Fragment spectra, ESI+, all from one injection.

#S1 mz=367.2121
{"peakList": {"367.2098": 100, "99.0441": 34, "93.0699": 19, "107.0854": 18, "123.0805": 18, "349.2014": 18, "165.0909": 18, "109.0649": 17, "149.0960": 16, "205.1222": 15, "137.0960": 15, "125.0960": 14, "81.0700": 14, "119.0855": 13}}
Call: Best ion formula, uncertain: C20H31O6+. (p = 0.67). Eluted at 3.8 min.
Peak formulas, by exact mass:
- 367.2098: precursor
- 349.2014: C20H29O5+
- 205.1222: C13H17O2+
- 165.0909: C10H13O2+
- 149.0960: C10H13O+
- 137.0960: C9H13O+
- 119.0855: C9H11+
- 109.0649: C7H9O+
- 107.0854: C8H11+
- 99.0441: C5H7O2+
- 93.0699: C7H9+
- 81.0700: C6H9+

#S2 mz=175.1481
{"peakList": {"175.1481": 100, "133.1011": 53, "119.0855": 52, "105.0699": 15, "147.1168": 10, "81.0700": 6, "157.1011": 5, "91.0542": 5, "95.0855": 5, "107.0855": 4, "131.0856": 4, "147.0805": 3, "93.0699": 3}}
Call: Ion formula C13H19+; adduct and structure open. (p = 1.00). Eluted at 3.6 min.
Peak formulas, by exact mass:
- 175.1481: precursor
- 147.1168: C11H15+
- 133.1011: C10H13+
- 131.0856: C10H11+
- 119.0855: C9H11+
- 107.0855: C8H11+
- 105.0699: C8H9+
- 95.0855: C7H11+
- 93.0699: C7H9+
- 91.0542: C7H7+
- 81.0700: C6H9+
Candidates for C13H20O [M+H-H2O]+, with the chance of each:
- 2,5,5-trimethyl-1,3,6,7-tetrahydronaphthalen-2-ol, CC1(O)CC=C2C(=CCCC2(C)C)C1 (0.12)
- CC1=CC2=CC(O)CC(C)(C)C2CC1 (in silico) (0.03)
- something else (0.85)

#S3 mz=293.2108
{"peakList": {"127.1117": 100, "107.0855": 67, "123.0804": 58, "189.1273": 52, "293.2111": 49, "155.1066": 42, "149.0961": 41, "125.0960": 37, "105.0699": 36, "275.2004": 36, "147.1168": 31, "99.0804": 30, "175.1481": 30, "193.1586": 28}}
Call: Ion formula C18H29O3+; adduct and structure open. (p = 1.00). Eluted at 3.7 min.
Peak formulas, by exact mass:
- 293.2111: precursor
- 275.2004: C18H27O2+
- 193.1586: C13H21O+
- 189.1273: C13H17O+
- 175.1481: C13H19+
- 155.1066: C9H15O2+
- 149.0961: C10H13O+
- 147.1168: C11H15+
- 127.1117: C8H15O+
- 107.0855: C8H11+
- 105.0699: C8H9+
- 99.0804: C6H11O+

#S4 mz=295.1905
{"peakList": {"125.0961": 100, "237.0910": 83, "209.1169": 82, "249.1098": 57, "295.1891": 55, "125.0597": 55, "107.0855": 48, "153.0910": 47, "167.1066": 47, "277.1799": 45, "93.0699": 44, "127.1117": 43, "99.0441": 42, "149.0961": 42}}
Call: Ion formula C17H27O4+; adduct and structure open. (p = 0.97). Eluted at 3.6 min.
Peak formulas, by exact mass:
- 295.1891: precursor
- 277.1799: C17H25O3+
- 209.1169: C12H17O3+
- 167.1066: C10H15O2+
- 153.0910: C9H13O2+
- 149.0961: C10H13O+
- 127.1117: C8H15O+
- 125.0597: C7H9O2+
- 107.0855: C8H11+
- 99.0441: C5H7O2+
- 93.0699: C7H9+

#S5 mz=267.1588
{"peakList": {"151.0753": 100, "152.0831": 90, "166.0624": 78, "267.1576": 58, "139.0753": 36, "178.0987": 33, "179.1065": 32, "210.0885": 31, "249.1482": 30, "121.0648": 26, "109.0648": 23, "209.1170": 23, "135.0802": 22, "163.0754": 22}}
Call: Ion formula C15H23O4+; adduct and structure open. (p = 1.00). Eluted at 3.5 min.
Peak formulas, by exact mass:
- 267.1576: precursor
- 249.1482: C15H21O3+
- 210.0885: C11H14O4+•
- 209.1170: C12H17O3+
- 179.1065: C11H15O2+
- 178.0987: C11H14O2+•
- 166.0624: C9H10O3+•
- 163.0754: C10H11O2+
- 152.0831: C9H12O2+•
- 151.0753: C9H11O2+
- 139.0753: C8H11O2+
- 121.0648: C8H9O+
- 109.0648: C7H9O+

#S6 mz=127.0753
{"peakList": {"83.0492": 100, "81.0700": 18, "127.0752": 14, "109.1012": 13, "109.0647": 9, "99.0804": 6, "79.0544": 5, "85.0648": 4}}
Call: Ion formula C7H11O2+; adduct and structure open. (p = 1.00). Eluted at 3.5 min.
Peak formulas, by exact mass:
- 127.0752: precursor
- 109.0647: C7H9O+
- 99.0804: C6H11O+
- 85.0648: C5H9O+
- 83.0492: C5H7O+
- 81.0700: C6H9+
- 79.0544: C6H7+

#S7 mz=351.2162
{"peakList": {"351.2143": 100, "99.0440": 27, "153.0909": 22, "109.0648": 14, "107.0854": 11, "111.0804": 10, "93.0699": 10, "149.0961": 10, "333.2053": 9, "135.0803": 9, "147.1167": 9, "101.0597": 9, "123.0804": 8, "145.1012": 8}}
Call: Not annotated. Eluted at 3.6 min.

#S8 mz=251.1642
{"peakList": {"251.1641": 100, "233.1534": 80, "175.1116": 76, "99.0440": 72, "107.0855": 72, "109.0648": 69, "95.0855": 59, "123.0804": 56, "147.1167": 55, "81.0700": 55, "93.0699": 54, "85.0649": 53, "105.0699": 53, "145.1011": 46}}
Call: Ion formula C15H23O3+; adduct and structure open. (p = 1.00). Eluted at 3.7 min.
Peak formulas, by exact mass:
- 251.1641: precursor
- 233.1534: C15H21O2+
- 175.1116: C12H15O+
- 147.1167: C11H15+
- 145.1011: C11H13+
- 109.0648: C7H9O+
- 107.0855: C8H11+
- 105.0699: C8H9+
- 99.0440: C5H7O2+
- 95.0855: C7H11+
- 93.0699: C7H9+
- 85.0649: C5H9O+
- 81.0700: C6H9+

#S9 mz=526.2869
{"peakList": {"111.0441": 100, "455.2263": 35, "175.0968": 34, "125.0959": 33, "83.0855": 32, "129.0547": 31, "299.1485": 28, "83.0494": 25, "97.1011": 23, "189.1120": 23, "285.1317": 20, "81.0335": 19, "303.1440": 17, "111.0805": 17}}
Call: C23H44NO12+; most likely C23H40O12 as [M+NH4]+. No structure assigned. Likely class: Carboxylic acids and derivatives. (p = 0.99). Eluted at 3.6 min.
Peak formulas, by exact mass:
- 455.2263: C23H35O9+
- 303.1440: C14H23O7+
- 189.1120: C9H17O4+
- 175.0968: C8H15O4+
- 129.0547: C6H9O3+
- 111.0805: C7H11O+
- 111.0441: C6H7O2+
- 97.1011: C7H13+
- 83.0855: C6H11+
- 83.0494: C5H7O+
- 81.0335: C5H5O+

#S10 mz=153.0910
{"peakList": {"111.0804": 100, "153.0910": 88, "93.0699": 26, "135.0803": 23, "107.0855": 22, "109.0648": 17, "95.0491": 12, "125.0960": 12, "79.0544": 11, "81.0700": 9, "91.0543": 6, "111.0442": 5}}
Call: Ion formula C9H13O2+; adduct and structure open. (p = 1.00). Eluted at 3.5 min.
Peak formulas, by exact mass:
- 153.0910: precursor
- 111.0804: C7H11O+
- 111.0442: C6H7O2+
- 109.0648: C7H9O+
- 107.0855: C8H11+
- 95.0491: C6H7O+
- 93.0699: C7H9+
- 91.0543: C7H7+
- 81.0700: C6H9+
- 79.0544: C6H7+

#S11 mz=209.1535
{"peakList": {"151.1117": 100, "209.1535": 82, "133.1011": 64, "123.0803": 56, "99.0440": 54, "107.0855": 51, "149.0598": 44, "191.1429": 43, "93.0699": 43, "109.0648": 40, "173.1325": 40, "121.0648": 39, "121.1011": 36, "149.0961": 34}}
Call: Ion formula C13H21O2+; adduct and structure open. (p = 1.00). Eluted at 3.4 min.
Peak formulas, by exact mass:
- 209.1535: precursor
- 191.1429: C13H19O+
- 173.1325: C13H17+
- 151.1117: C10H15O+
- 149.0961: C10H13O+
- 133.1011: C10H13+
- 121.0648: C8H9O+
- 109.0648: C7H9O+
- 107.0855: C8H11+
- 99.0440: C5H7O2+
- 93.0699: C7H9+

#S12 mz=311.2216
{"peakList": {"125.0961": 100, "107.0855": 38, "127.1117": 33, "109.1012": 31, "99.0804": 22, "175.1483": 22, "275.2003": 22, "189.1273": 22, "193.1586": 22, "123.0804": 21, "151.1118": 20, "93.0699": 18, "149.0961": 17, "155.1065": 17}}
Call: Ion formula C18H31O4+; adduct and structure open. (p = 1.00). Eluted at 3.8 min.
Peak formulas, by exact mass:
- 275.2003: C18H27O2+
- 193.1586: C13H21O+
- 175.1483: C13H19+
- 155.1065: C9H15O2+
- 151.1118: C10H15O+
- 149.0961: C10H13O+
- 127.1117: C8H15O+
- 109.1012: C8H13+
- 107.0855: C8H11+
- 99.0804: C6H11O+
- 93.0699: C7H9+

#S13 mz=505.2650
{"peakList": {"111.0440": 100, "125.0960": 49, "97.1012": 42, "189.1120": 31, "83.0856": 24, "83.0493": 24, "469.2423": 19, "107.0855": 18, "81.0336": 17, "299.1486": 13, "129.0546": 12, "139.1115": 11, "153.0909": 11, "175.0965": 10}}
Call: C24H41O11+; most likely C24H40O11 as [M+H]+. No structure assigned. (p = 0.92). Eluted at 3.8 min.
Peak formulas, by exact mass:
- 469.2423: C24H37O9+
- 299.1486: C15H23O6+
- 189.1120: C9H17O4+
- 175.0965: C8H15O4+
- 153.0909: C9H13O2+
- 139.1115: C9H15O+
- 129.0546: C6H9O3+
- 111.0440: C6H7O2+
- 107.0855: C8H11+
- 97.1012: C7H13+
- 83.0856: C6H11+
- 83.0493: C5H7O+
- 81.0336: C5H5O+

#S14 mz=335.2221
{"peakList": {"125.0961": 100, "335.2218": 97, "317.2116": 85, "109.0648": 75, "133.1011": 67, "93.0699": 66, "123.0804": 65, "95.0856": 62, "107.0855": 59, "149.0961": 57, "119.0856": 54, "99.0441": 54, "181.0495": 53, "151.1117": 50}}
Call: Ion formula C20H31O4+; adduct and structure open. (p = 1.00). Eluted at 3.7 min.
Peak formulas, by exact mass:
- 335.2218: precursor
- 317.2116: C20H29O3+
- 181.0495: C9H9O4+
- 151.1117: C10H15O+
- 149.0961: C10H13O+
- 133.1011: C10H13+
- 119.0856: C9H11+
- 109.0648: C7H9O+
- 107.0855: C8H11+
- 99.0441: C5H7O2+
- 95.0856: C7H11+
- 93.0699: C7H9+

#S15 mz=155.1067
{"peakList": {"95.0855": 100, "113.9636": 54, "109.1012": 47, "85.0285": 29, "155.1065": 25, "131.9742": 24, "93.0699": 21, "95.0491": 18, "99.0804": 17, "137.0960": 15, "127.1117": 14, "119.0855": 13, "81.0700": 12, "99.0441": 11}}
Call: C9H15O2+; most likely C9H14O2 as [M+H]+. No structure assigned. (p = 0.91). Eluted at 3.7 min.
Peak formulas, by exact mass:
- 155.1065: precursor
- 137.0960: C9H13O+
- 127.1117: C8H15O+
- 119.0855: C9H11+
- 109.1012: C8H13+
- 99.0804: C6H11O+
- 99.0441: C5H7O2+
- 95.0855: C7H11+
- 95.0491: C6H7O+
- 93.0699: C7H9+
- 85.0285: C4H5O2+
- 81.0700: C6H9+
Candidates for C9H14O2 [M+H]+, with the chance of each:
- 5-pent-1-enyloxolan-2-one, CCCC=CC1CCC(=O)O1 (0.14)
- 5-(3-methylbut-1-enyl)oxolan-2-one, CC(C)C=CC1CCC(=O)O1 (0.04)
- something else (0.82)

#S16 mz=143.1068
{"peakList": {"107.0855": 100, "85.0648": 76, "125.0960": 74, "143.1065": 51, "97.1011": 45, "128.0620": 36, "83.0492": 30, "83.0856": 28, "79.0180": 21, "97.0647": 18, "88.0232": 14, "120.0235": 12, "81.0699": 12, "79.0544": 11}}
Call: Ion formula C8H15O2+; adduct and structure open. (p = 1.00). Eluted at 3.5 min.
Peak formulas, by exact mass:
- 143.1065: precursor
- 107.0855: C8H11+
- 97.1011: C7H13+
- 97.0647: C6H9O+
- 85.0648: C5H9O+
- 83.0856: C6H11+
- 83.0492: C5H7O+
- 81.0699: C6H9+
- 79.0544: C6H7+

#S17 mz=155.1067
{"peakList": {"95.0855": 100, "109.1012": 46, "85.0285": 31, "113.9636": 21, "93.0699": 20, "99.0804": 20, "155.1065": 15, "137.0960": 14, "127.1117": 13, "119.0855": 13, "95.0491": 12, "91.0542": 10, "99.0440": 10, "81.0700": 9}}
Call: Ion formula C9H15O2+; adduct and structure open. (p = 1.00). Eluted at 3.8 min.
Peak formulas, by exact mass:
- 155.1065: precursor
- 137.0960: C9H13O+
- 127.1117: C8H15O+
- 119.0855: C9H11+
- 109.1012: C8H13+
- 99.0804: C6H11O+
- 99.0440: C5H7O2+
- 95.0855: C7H11+
- 95.0491: C6H7O+
- 93.0699: C7H9+
- 91.0542: C7H7+
- 85.0285: C4H5O2+
- 81.0700: C6H9+

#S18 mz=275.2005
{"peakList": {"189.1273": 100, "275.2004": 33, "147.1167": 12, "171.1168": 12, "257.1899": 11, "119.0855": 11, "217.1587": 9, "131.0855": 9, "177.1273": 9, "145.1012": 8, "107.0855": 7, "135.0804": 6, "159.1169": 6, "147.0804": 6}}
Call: Ion formula C18H27O2+; adduct and structure open. (p = 1.00). Eluted at 3.8 min.
Peak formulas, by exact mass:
- 275.2004: precursor
- 257.1899: C18H25O+
- 217.1587: C15H21O+
- 189.1273: C13H17O+
- 177.1273: C12H17O+
- 171.1168: C13H15+
- 159.1169: C12H15+
- 147.1167: C11H15+
- 147.0804: C10H11O+
- 145.1012: C11H13+
- 131.0855: C10H11+
- 119.0855: C9H11+
- 107.0855: C8H11+

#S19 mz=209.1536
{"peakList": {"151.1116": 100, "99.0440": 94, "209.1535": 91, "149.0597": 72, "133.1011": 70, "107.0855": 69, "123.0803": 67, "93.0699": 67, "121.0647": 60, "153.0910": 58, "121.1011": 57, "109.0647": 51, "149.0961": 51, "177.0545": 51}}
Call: Ion formula C13H21O2+; adduct and structure open. (p = 1.00). Eluted at 3.5 min.
Peak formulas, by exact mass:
- 209.1535: precursor
- 153.0910: C9H13O2+
- 151.1116: C10H15O+
- 149.0961: C10H13O+
- 133.1011: C10H13+
- 121.0647: C8H9O+
- 109.0647: C7H9O+
- 107.0855: C8H11+
- 99.0440: C5H7O2+
- 93.0699: C7H9+

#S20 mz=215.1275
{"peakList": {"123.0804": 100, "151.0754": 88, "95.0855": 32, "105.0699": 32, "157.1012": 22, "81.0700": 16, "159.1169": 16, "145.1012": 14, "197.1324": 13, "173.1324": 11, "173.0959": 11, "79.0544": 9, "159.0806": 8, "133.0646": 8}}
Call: C11H19O4+; most likely C11H18O4 as [M+H]+. No structure assigned. (p = 0.95). Eluted at 3.8 min.
Peak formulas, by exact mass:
- 151.0754: C9H11O2+
- 133.0646: C9H9O+
- 105.0699: C8H9+
- 95.0855: C7H11+
- 81.0700: C6H9+
- 79.0544: C6H7+

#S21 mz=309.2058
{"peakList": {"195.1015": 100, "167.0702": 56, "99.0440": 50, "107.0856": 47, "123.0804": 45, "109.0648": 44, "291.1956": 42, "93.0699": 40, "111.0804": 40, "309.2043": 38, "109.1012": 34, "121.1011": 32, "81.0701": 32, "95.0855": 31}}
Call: Ion formula C18H29O4+; adduct and structure open. (p = 0.99). Eluted at 3.6 min.
Peak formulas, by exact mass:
- 309.2043: precursor
- 291.1956: C18H27O3+
- 195.1015: C11H15O3+
- 167.0702: C9H11O3+
- 111.0804: C7H11O+
- 109.1012: C8H13+
- 109.0648: C7H9O+
- 107.0856: C8H11+
- 99.0440: C5H7O2+
- 95.0855: C7H11+
- 93.0699: C7H9+
- 81.0701: C6H9+

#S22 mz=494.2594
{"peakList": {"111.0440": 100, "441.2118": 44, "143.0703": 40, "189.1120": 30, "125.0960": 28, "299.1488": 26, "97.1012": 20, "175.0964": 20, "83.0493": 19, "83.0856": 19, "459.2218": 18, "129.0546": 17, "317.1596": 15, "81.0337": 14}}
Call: Best ion formula, uncertain: C22H40NO11+. (p = 0.56). Eluted at 3.7 min.
Peak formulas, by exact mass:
- 459.2218: C22H35O10+
- 441.2118: C22H33O9+
- 317.1596: C15H25O7+
- 299.1488: C15H23O6+
- 189.1120: C9H17O4+
- 175.0964: C8H15O4+
- 143.0703: C7H11O3+
- 129.0546: C6H9O3+
- 111.0440: C6H7O2+
- 97.1012: C7H13+
- 83.0856: C6H11+
- 83.0493: C5H7O+
- 81.0337: C5H5O+

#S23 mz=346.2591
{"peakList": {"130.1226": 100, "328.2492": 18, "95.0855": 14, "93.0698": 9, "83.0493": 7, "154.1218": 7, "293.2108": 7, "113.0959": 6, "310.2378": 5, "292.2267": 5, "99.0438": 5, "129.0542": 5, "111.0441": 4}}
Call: C18H36NO5+; most likely C18H35NO5 as [M+H]+. No structure assigned. (p = 0.75). Eluted at 3.5 min.
Peak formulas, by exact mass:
- 328.2492: C18H34NO4+
- 310.2378: C18H32NO3+
- 293.2108: C18H29O3+
- 292.2267: C18H30NO2+
- 154.1218: C9H16NO+
- 130.1226: C7H16NO+
- 129.0542: C6H9O3+
- 113.0959: C7H13O+
- 111.0441: C6H7O2+
- 99.0438: C5H7O2+
- 95.0855: C7H11+
- 93.0698: C7H9+
- 83.0493: C5H7O+

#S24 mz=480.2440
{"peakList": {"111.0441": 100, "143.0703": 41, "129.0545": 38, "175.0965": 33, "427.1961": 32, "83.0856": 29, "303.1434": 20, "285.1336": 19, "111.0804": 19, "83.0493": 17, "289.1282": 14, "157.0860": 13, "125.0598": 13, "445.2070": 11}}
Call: Level 4: C21H34O11 | [M+NH4]+. Eluted at 3.5 min.
Peak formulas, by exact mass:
- 445.2070: C21H33O10+
- 427.1961: C21H31O9+
- 303.1434: C14H23O7+
- 289.1282: C13H21O7+
- 285.1336: C14H21O6+
- 175.0965: C8H15O4+
- 157.0860: C8H13O3+
- 143.0703: C7H11O3+
- 129.0545: C6H9O3+
- 125.0598: C7H9O2+
- 111.0804: C7H11O+
- 111.0441: C6H7O2+
- 83.0856: C6H11+
- 83.0493: C5H7O+

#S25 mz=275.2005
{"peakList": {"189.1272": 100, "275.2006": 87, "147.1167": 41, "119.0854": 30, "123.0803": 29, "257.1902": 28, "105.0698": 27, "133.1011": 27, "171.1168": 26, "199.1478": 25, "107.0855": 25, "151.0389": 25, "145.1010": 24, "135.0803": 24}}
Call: Ion formula C18H27O2+; adduct and structure open. (p = 1.00). Eluted at 3.4 min.
Peak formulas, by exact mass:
- 275.2006: precursor
- 257.1902: C18H25O+
- 199.1478: C15H19+
- 189.1272: C13H17O+
- 171.1168: C13H15+
- 147.1167: C11H15+
- 145.1010: C11H13+
- 133.1011: C10H13+
- 119.0854: C9H11+
- 107.0855: C8H11+
- 105.0698: C8H9+

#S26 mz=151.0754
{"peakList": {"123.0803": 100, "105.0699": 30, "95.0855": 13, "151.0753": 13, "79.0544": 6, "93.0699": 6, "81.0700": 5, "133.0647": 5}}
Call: Ion formula C9H11O2+; adduct and structure open. (p = 1.00). Eluted at 3.5 min.
Peak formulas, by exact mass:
- 151.0753: precursor
- 133.0647: C9H9O+
- 105.0699: C8H9+
- 95.0855: C7H11+
- 93.0699: C7H9+
- 81.0700: C6H9+
- 79.0544: C6H7+

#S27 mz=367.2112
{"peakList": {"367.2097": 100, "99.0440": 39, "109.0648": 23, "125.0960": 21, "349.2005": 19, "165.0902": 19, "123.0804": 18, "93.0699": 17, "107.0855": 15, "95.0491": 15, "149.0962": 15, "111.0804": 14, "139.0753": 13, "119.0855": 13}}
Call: Ion formula C20H31O6+; adduct and structure open. (p = 0.97). Eluted at 3.6 min.
Peak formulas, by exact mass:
- 367.2097: precursor
- 349.2005: C20H29O5+
- 165.0902: C10H13O2+
- 149.0962: C10H13O+
- 139.0753: C8H11O2+
- 119.0855: C9H11+
- 111.0804: C7H11O+
- 109.0648: C7H9O+
- 107.0855: C8H11+
- 99.0440: C5H7O2+
- 95.0491: C6H7O+
- 93.0699: C7H9+

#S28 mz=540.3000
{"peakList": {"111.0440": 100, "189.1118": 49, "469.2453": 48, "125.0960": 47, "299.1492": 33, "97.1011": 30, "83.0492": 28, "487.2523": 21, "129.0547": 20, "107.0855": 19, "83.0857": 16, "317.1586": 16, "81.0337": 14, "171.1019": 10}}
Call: C24H46NO12+; most likely C24H42O12 as [M+NH4]+. No structure assigned. (p = 0.99). Eluted at 3.7 min.
Peak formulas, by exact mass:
- 487.2523: C24H39O10+
- 317.1586: C15H25O7+
- 189.1118: C9H17O4+
- 171.1019: C9H15O3+
- 129.0547: C6H9O3+
- 111.0440: C6H7O2+
- 107.0855: C8H11+
- 97.1011: C7H13+
- 83.0857: C6H11+
- 83.0492: C5H7O+
- 81.0337: C5H5O+
Candidates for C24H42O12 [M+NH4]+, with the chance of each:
- O=C(O)CCCCCCCC(=O)OCC(O)C(O)C(O)C(O)COC(=O)CCCCCCCC(=O)O (in silico) (0.15)
- something else (0.85)

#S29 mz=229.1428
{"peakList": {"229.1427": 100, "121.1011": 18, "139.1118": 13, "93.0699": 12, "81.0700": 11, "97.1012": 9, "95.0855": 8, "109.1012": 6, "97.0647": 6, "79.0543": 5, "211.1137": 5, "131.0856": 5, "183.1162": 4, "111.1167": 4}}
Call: Ion formula C12H21O4+; adduct and structure open. (p = 0.97). Eluted at 3.6 min.
Peak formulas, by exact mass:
- 229.1427: precursor
- 139.1118: C9H15O+
- 131.0856: C10H11+
- 111.1167: C8H15+
- 109.1012: C8H13+
- 97.1012: C7H13+
- 97.0647: C6H9O+
- 95.0855: C7H11+
- 93.0699: C7H9+
- 81.0700: C6H9+
- 79.0543: C6H7+

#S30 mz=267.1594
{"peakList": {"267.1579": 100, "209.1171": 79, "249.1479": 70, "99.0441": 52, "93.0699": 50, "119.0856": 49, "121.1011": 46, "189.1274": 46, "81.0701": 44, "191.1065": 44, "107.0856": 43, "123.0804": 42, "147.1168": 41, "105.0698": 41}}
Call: Ion formula C15H23O4+; adduct and structure open. (p = 1.00). Eluted at 3.6 min.
Peak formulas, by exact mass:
- 267.1579: precursor
- 249.1479: C15H21O3+
- 209.1171: C12H17O3+
- 191.1065: C12H15O2+
- 189.1274: C13H17O+
- 147.1168: C11H15+
- 119.0856: C9H11+
- 107.0856: C8H11+
- 105.0698: C8H9+
- 99.0441: C5H7O2+
- 93.0699: C7H9+
- 81.0701: C6H9+

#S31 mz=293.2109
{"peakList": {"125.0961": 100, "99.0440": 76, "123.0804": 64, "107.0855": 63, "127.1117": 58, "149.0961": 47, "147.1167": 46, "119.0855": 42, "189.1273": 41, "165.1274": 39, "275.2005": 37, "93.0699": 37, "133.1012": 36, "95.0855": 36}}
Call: Ion formula C18H29O3+; adduct and structure open. Likely class: Fatty Acyls. (p = 1.00). Eluted at 3.4 min.
Peak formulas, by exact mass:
- 275.2005: C18H27O2+
- 189.1273: C13H17O+
- 165.1274: C11H17O+
- 149.0961: C10H13O+
- 147.1167: C11H15+
- 133.1012: C10H13+
- 127.1117: C8H15O+
- 119.0855: C9H11+
- 107.0855: C8H11+
- 99.0440: C5H7O2+
- 95.0855: C7H11+
- 93.0699: C7H9+

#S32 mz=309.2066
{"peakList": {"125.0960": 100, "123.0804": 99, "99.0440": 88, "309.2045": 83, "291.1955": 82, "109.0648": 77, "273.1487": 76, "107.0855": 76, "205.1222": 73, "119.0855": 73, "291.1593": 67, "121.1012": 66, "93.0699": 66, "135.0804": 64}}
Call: Ion formula C18H29O4+; adduct and structure open. (p = 1.00). Eluted at 3.7 min.
Peak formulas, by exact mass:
- 309.2045: precursor
- 291.1955: C18H27O3+
- 205.1222: C13H17O2+
- 119.0855: C9H11+
- 109.0648: C7H9O+
- 107.0855: C8H11+
- 99.0440: C5H7O2+
- 93.0699: C7H9+

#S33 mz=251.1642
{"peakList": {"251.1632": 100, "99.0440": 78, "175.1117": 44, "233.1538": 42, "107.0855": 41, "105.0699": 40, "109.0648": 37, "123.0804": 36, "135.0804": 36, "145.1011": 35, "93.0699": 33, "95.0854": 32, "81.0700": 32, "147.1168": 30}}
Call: Ion formula C15H23O3+; adduct and structure open. (p = 1.00). Eluted at 3.6 min.
Peak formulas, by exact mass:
- 251.1632: precursor
- 233.1538: C15H21O2+
- 175.1117: C12H15O+
- 147.1168: C11H15+
- 145.1011: C11H13+
- 109.0648: C7H9O+
- 107.0855: C8H11+
- 105.0699: C8H9+
- 99.0440: C5H7O2+
- 95.0854: C7H11+
- 93.0699: C7H9+
- 81.0700: C6H9+

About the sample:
Organism listed for the study: Homo sapiens
MS platform: Q Exactive
Preparation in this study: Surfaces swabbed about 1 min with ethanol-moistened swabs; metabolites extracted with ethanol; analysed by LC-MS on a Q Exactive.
Material: surface swab
Extract: ethanol
Setting: house
Dataset: Homechem LCMS data
Tags: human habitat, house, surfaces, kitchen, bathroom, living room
